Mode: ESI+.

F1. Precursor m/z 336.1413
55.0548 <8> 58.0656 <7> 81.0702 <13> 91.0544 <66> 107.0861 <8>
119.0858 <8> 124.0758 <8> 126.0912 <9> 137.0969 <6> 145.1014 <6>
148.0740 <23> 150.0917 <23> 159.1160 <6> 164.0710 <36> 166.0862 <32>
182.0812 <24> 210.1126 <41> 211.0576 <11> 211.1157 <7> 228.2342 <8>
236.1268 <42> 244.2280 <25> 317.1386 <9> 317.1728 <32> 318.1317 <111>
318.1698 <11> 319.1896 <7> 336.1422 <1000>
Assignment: Ion C15H23NNaO6+, likely [M+Na]+ of C15H23NO6; structure open. tR 199 s.
Assigned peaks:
55.0548: C4H7+
58.0656: C3H8N+
81.0702: C6H9+
91.0544: C7H7+
107.0861: C8H11+
119.0858: C9H11+
124.0758: C7H10NO+
126.0912: C7H12NO+
137.0969: C9H13O+
145.1014: C11H13+
148.0740: C7H11NNaO+
150.0917: C9H12NO+
164.0710: C9H10NO2+
166.0862: C9H12NO2+
182.0812: C9H12NO3+
210.1126: C11H16NO3+
211.0576: C8H12NaO5+
236.1268: C11H19NNaO3+
318.1317: C15H21NNaO5+ (loss of H2O)
336.1422: precursor

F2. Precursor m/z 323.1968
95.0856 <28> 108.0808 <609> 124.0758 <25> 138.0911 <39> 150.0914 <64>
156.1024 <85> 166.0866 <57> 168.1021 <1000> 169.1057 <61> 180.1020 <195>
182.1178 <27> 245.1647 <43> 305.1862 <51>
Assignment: Ion formula probably C17H27N2O4+. tR 204 s.
Assigned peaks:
108.0808: C7H10N+
150.0914: C9H12NO+
156.1024: C8H14NO2+
166.0866: C9H12NO2+
168.1021: C9H14NO2+
180.1020: C10H14NO2+
245.1647: C15H21N2O+ (loss of C2H6O3)
305.1862: C17H25N2O3+ (loss of H2O)

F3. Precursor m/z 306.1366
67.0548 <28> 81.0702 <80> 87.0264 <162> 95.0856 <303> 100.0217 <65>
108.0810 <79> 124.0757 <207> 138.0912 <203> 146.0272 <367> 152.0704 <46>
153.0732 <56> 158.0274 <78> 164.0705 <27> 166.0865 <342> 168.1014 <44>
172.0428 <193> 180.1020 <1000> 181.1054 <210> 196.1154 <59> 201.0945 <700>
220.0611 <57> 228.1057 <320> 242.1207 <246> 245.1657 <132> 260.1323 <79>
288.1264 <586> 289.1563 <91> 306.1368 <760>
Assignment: Ion C13H24NO5S+, likely [M+H]+ of C13H23NO5S; structure open. Likely class: Carboxylic acids and derivatives. tR 189 s.
Assigned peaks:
81.0702: C6H9+
87.0264: C4H7S+
95.0856: C7H11+
100.0217: C4H6NS+
108.0810: C7H10N+
124.0757: C7H10NO+
138.0912: C8H12NO+
146.0272: C5H8NO2S+
152.0704: C8H10NO2+
153.0732: C9H13S+
158.0274: C6H8NO2S+
166.0865: C9H12NO2+
168.1014: C9H14NO2+
172.0428: C7H10NO2S+
180.1020: C10H14NO2+
196.1154: C11H18NS+
201.0945: C10H17O2S+
228.1057: C11H18NO2S+ (loss of C2H6O3)
242.1207: C12H20NO2S+ (loss of CH2O2 + H2O)
260.1323: C12H22NO3S+ (loss of CH2O2)
288.1264: C13H22NO4S+ (loss of H2O)
306.1368: precursor

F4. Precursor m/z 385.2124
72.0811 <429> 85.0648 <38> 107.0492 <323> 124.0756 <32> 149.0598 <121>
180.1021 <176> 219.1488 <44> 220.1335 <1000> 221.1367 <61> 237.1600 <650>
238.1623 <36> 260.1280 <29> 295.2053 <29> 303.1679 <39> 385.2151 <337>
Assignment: Composition C22H29N2O4+; not identified further. tR 195 s.
Assigned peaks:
72.0811: C4H10N+
107.0492: C7H7O+
149.0598: C9H9O2+
180.1021: C10H14NO2+
219.1488: C13H19N2O+
220.1335: C13H18NO2+
237.1600: C13H21N2O2+
385.2151: precursor

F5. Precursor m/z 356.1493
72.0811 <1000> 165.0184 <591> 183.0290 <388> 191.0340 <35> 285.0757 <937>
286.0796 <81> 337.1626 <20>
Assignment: Composition C20H22NO5+; not identified further. tR 197 s.
Assigned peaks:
72.0811: C4H10N+
165.0184: C8H5O4+
183.0290: C8H7O5+
285.0757: C16H13O5+ (loss of C4H9N)

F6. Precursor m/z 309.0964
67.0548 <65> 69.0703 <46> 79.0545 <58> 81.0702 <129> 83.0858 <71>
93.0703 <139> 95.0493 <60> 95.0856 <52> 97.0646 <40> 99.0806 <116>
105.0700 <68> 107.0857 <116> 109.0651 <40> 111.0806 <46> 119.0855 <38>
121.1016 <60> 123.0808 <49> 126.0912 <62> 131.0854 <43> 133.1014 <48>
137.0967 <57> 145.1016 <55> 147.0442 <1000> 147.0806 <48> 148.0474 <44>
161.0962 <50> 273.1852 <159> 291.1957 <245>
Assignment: Composition C15H17O7+; not identified further. tR 207 s.
Assigned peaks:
67.0548: C5H7+
69.0703: C5H9+
79.0545: C6H7+
81.0702: C6H9+
83.0858: C6H11+
93.0703: C7H9+
95.0493: C6H7O+
95.0856: C7H11+
97.0646: C6H9O+
99.0806: C6H11O+
105.0700: C8H9+
107.0857: C8H11+
111.0806: C7H11O+
121.1016: C9H13+
123.0808: C8H11O+
131.0854: C10H11+
133.1014: C10H13+
137.0967: C9H13O+
145.1016: C11H13+
147.0442: C9H7O2+
147.0806: C10H11O+
161.0962: C11H13O+

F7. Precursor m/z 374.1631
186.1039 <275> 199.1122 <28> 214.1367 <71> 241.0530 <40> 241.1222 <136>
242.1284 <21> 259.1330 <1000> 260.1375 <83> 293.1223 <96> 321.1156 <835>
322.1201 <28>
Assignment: Ion C17H28NO6S+, likely [M+NH4]+ of C17H24O6S; structure open. tR 196 s.
Assigned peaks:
186.1039: C13H14O+•
241.1222: C16H17O2+
259.1330: C16H19O3+
293.1223: C16H21O3S+ (loss of CH7NO3)
321.1156: C17H21O4S+ (loss of 2 H2O + NH3)

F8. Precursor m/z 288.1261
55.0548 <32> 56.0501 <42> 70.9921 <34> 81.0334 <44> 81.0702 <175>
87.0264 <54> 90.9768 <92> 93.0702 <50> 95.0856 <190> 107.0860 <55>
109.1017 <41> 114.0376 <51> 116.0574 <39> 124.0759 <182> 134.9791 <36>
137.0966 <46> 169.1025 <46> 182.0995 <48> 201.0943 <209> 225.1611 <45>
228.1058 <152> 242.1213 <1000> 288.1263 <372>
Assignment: Ion formula probably C13H22NO4S+. tR 188 s.
Assigned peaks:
56.0501: C3H6N+
81.0334: C5H5O+
81.0702: C6H9+
87.0264: C4H7S+
93.0702: C7H9+
95.0856: C7H11+
107.0860: C8H11+
109.1017: C8H13+
114.0376: C5H8NS+
124.0759: C7H10NO+
137.0966: C9H13O+
182.0995: C10H16NS+
201.0943: C10H17O2S+ (loss of C3H5NO2)
228.1058: C11H18NO2S+ (loss of C2H4O2)
242.1213: C12H20NO2S+ (loss of CH2O2)
288.1263: precursor

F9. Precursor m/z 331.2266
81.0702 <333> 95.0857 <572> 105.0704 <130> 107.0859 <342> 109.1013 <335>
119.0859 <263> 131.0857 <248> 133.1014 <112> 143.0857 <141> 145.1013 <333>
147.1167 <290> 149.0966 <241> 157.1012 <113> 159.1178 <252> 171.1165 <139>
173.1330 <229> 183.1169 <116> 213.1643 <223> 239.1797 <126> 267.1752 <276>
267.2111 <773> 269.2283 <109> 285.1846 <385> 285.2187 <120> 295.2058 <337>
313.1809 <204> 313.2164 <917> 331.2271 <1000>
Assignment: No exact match. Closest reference: a known compound, CC1(C(=O)O)CCCC2(C)C1CCC13CC(CCC21)C1(CO)OC31 ([M+H-H2O]+ 317.2111), shifted by +14.0157 (+CH2). Ion formula C21H31O3+. Treat the relationship as a lead only. tR 206 s.
Assigned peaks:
81.0702: C6H9+
95.0857: C7H11+
105.0704: C8H9+
107.0859: C8H11+
109.1013: C8H13+
119.0859: C9H11+
131.0857: C10H11+
133.1014: C10H13+
143.0857: C11H11+
145.1013: C11H13+
147.1167: C11H15+
157.1012: C12H13+
159.1178: C12H15+
171.1165: C13H15+
173.1330: C13H17+
183.1169: C14H15+
213.1643: C16H21+
239.1797: C18H23+ (loss of C3H8O3)
267.2111: C20H27+ (loss of CH2O2 + H2O)
295.2058: C21H27O+ (loss of 2 H2O)
313.2164: C21H29O2+ (loss of H2O)
331.2271: precursor

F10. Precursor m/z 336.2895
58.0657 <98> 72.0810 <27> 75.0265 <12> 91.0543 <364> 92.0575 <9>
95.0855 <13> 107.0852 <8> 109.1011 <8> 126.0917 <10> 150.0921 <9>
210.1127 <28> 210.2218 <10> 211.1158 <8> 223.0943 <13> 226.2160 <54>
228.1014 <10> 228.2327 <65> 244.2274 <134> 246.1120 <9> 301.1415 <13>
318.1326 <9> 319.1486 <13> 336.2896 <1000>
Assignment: Ion C21H38NO2+, likely [M]+ of C21H38NO2; structure open. Likely class: Benzene and substituted derivatives. tR 202 s.
Assigned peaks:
58.0657: C3H8N+
72.0810: C4H10N+
91.0543: C7H7+
226.2160: C14H28NO+
228.2327: C14H30NO+
244.2274: C14H30NO2+ (loss of C7H8)
336.2896: precursor
Candidates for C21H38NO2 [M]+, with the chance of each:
C[N+](C)(CCCCCCCCCCC(O)CO)Cc1ccccc1 (in silico) (0.18)
other (0.82)

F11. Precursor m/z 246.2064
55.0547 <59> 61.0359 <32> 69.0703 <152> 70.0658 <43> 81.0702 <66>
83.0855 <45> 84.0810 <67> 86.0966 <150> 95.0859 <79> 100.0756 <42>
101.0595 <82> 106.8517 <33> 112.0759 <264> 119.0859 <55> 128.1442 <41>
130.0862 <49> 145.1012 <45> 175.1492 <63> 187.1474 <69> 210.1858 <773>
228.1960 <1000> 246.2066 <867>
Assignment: Ion C13H28NO3+, likely [M+H]+ of C13H27NO3; structure open. tR 192 s.
Assigned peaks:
55.0547: C4H7+
69.0703: C5H9+
70.0658: C4H8N+
81.0702: C6H9+
83.0855: C6H11+
84.0810: C5H10N+
86.0966: C5H12N+
95.0859: C7H11+
100.0756: C5H10NO+
101.0595: C5H9O2+
112.0759: C6H10NO+
119.0859: C9H11+
128.1442: C8H18N+
130.0862: C6H12NO2+
175.1492: C13H19+ (loss of H9NO3)
210.1858: C13H24NO+ (loss of 2 H2O)
228.1960: C13H26NO2+ (loss of H2O)
246.2066: precursor

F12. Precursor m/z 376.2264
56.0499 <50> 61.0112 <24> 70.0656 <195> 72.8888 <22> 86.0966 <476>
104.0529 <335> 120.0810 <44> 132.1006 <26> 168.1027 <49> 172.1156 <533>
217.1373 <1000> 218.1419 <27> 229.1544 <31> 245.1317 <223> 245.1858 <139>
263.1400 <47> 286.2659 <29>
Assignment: Ion C17H34N3O4S+, likely [M+H]+ of C17H33N3O4S; structure open. Likely class: Carboxylic acids and derivatives. tR 188 s.
Assigned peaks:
56.0499: C3H6N+
70.0656: C4H8N+
86.0966: C5H12N+
104.0529: C4H10NS+
120.0810: C8H10N+
168.1027: C9H14NO2+
172.1156: C9H18NS+
217.1373: C10H21N2OS+
245.1317: C11H21N2O2S+
245.1858: C12H25N2O3+

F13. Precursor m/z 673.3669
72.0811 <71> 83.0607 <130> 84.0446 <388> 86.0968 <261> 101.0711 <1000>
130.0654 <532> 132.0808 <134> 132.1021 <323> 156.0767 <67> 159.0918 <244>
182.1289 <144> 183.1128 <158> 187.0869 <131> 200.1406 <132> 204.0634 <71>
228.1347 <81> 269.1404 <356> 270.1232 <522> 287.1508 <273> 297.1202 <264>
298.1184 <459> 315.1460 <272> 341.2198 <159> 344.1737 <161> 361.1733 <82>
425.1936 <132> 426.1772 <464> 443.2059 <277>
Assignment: Ion C32H49N8O8+, likely [M+H]+ of C32H48N8O8; structure open. tR 201 s.
Assigned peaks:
72.0811: C4H10N+
83.0607: C4H7N2+
84.0446: C4H6NO+
86.0968: C5H12N+
101.0711: C4H9N2O+
130.0654: C9H8N+
132.0808: C9H10N+
132.1021: C6H14NO2+
156.0767: C6H10N3O2+
159.0918: C10H11N2+
182.1289: C9H16N3O+
183.1128: C9H15N2O2+
187.0869: C11H11N2O+
204.0634: C7H6N7O+
228.1347: C10H18N3O3+
269.1404: C15H17N4O+
270.1232: C15H16N3O2+
287.1508: C15H19N4O2+
298.1184: C16H16N3O3+
315.1460: C16H19N4O3+
426.1772: C21H24N5O5+

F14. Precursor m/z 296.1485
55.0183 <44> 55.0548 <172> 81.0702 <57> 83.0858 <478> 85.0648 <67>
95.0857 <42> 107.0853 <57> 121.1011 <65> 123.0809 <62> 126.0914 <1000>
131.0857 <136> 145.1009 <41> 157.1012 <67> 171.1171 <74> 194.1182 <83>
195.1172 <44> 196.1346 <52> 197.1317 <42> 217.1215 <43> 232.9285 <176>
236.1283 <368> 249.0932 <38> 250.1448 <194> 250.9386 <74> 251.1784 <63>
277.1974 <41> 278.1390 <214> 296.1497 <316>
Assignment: Composition C15H22NO5+; not identified further. tR 200 s.
Assigned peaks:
55.0183: C3H3O+
55.0548: C4H7+
81.0702: C6H9+
83.0858: C6H11+
85.0648: C5H9O+
95.0857: C7H11+
107.0853: C8H11+
121.1011: C9H13+
123.0809: C8H11O+
126.0914: C7H12NO+
131.0857: C10H11+
145.1009: C11H13+
157.1012: C12H13+
171.1171: C13H15+
194.1182: C11H16NO2+
236.1283: C13H18NO3+ (loss of C2H4O2)
250.1448: C14H20NO3+ (loss of CH2O2)
278.1390: C15H20NO4+ (loss of H2O)
296.1497: precursor

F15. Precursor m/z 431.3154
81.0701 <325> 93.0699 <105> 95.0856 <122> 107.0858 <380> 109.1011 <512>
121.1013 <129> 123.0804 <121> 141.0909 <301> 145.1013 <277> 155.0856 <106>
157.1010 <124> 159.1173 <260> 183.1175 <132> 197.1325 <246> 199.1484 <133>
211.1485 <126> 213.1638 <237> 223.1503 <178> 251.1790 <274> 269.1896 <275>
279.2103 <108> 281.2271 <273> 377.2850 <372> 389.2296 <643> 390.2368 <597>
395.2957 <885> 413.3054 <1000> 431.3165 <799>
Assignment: Composition C27H43O4+; not identified further. Likely class: Steroids and steroid derivatives. tR 204 s.
Assigned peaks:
81.0701: C6H9+
93.0699: C7H9+
95.0856: C7H11+
107.0858: C8H11+
109.1011: C8H13+
121.1013: C9H13+
123.0804: C8H11O+
141.0909: C8H13O2+
145.1013: C11H13+
155.0856: C12H11+
157.1010: C12H13+
159.1173: C12H15+
183.1175: C14H15+
197.1325: C15H17+
199.1484: C15H19+
211.1485: C16H19+
213.1638: C16H21+
269.1896: C19H25O+
281.2271: C21H29+
377.2850: C27H37O+ (loss of 3 H2O)
395.2957: C27H39O2+ (loss of 2 H2O)
413.3054: C27H41O3+ (loss of H2O)
431.3165: precursor

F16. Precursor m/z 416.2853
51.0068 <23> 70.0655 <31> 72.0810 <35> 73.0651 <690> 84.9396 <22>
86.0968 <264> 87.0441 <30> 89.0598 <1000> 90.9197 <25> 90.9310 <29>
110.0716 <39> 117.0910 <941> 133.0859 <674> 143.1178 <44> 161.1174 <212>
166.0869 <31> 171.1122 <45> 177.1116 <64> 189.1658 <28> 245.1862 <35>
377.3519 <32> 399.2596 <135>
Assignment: Composition C18H42NO9+; not identified further. Likely class: Organooxygen compounds. tR 184 s.
Assigned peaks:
73.0651: C4H9O+
89.0598: C4H9O2+
117.0910: C6H13O2+
133.0859: C6H13O3+
161.1174: C8H17O3+
177.1116: C8H17O4+
399.2596: C18H39O9+ (loss of NH3)

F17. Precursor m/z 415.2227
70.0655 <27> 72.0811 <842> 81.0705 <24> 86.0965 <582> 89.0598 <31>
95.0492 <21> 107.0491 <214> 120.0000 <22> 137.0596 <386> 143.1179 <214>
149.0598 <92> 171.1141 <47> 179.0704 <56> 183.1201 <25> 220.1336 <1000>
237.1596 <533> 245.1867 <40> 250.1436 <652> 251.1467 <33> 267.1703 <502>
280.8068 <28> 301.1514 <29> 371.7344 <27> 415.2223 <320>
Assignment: Ion C23H31N2O5+, likely [M+H]+ of C23H30N2O5; structure open. Likely class: Phenols. tR 199 s.
Assigned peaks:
72.0811: C4H10N+
86.0965: C5H12N+
107.0491: C7H7O+
137.0596: C8H9O2+
143.1179: C7H15N2O+
149.0598: C9H9O2+
179.0704: C10H11O3+
220.1336: C13H18NO2+
237.1596: C13H21N2O2+
250.1436: C14H20NO3+
267.1703: C14H23N2O3+
415.2223: precursor
Candidates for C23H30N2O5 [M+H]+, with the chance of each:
COc1cc(CCC(=O)NCCCCNC(=O)CCc2ccc(O)cc2)ccc1O (in silico) (0.21)
other (0.79)

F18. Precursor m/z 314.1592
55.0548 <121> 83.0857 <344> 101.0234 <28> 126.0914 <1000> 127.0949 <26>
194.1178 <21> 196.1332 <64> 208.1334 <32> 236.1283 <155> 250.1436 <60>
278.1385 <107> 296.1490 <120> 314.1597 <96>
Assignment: Composition C15H24NO6+; not identified further. Likely class: Carboxylic acids and derivatives. tR 199 s.
Assigned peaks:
55.0548: C4H7+
83.0857: C6H11+
126.0914: C7H12NO+
196.1332: C11H18NO2+
236.1283: C13H18NO3+ (loss of C2H6O3)
250.1436: C14H20NO3+ (loss of CH2O2 + H2O)
278.1385: C15H20NO4+ (loss of 2 H2O)
296.1490: C15H22NO5+ (loss of H2O)
314.1597: precursor

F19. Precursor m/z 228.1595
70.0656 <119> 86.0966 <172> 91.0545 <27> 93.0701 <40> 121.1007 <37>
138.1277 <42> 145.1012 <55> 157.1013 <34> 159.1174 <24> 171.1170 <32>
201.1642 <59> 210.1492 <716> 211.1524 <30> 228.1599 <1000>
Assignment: Composition C12H22NO3+; not identified further. tR 184 s.
Assigned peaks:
70.0656: C4H8N+
86.0966: C5H12N+
93.0701: C7H9+
121.1007: C9H13+
138.1277: C9H16N+ (loss of C3H6O3)
145.1012: C11H13+ (loss of CH9NO3)
157.1013: C12H13+ (loss of H9NO3)
210.1492: C12H20NO2+ (loss of H2O)
228.1599: precursor

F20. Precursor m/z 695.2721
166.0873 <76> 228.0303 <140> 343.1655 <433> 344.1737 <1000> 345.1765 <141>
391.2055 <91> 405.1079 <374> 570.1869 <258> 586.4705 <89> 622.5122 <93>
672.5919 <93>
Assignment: Unassigned. tR 204 s.

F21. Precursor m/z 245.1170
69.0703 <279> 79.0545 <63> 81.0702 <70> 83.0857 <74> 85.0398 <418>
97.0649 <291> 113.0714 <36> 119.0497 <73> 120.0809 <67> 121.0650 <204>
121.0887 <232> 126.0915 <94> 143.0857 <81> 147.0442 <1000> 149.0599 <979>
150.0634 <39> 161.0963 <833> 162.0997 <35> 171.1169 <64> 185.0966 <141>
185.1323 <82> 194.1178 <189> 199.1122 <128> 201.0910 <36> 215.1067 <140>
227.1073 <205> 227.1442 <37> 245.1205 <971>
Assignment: No annotation. tR 203 s.

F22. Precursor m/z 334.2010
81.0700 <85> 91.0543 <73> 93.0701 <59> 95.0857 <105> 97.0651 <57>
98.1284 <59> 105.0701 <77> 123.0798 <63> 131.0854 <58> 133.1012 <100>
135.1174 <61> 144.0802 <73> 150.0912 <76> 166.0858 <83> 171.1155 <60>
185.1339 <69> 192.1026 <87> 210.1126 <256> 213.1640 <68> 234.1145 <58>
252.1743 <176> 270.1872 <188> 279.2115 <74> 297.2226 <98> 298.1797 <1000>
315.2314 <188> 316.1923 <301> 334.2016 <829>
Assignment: Ion C19H28NO4+, likely [M+H]+ of C19H27NO4; structure open. tR 190 s.
Assigned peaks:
81.0700: C6H9+
91.0543: C7H7+
93.0701: C7H9+
95.0857: C7H11+
97.0651: C6H9O+
105.0701: C8H9+
123.0798: C8H11O+
131.0854: C10H11+
133.1012: C10H13+
135.1174: C10H15+
144.0802: C10H10N+
150.0912: C9H12NO+
166.0858: C9H12NO2+
192.1026: C11H14NO2+
210.1126: C11H16NO3+
213.1640: C16H21+
252.1743: C18H22N+ (loss of CH6O4)
298.1797: C19H24NO2+ (loss of 2 H2O)
316.1923: C19H26NO3+ (loss of H2O)
334.2016: precursor

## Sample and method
Organism: Rattus norvegicus
Acquired on: Q Exactive
Preparation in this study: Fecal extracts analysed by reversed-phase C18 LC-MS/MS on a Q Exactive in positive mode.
Treatment: prebiotic diet
Setting: chronic disruption of rhythms
Material: feces
Dataset: ONR Primary - Rat - fecal
Keywords: ONR, Stool, metabolomics, sleep, GNPS
MassIVE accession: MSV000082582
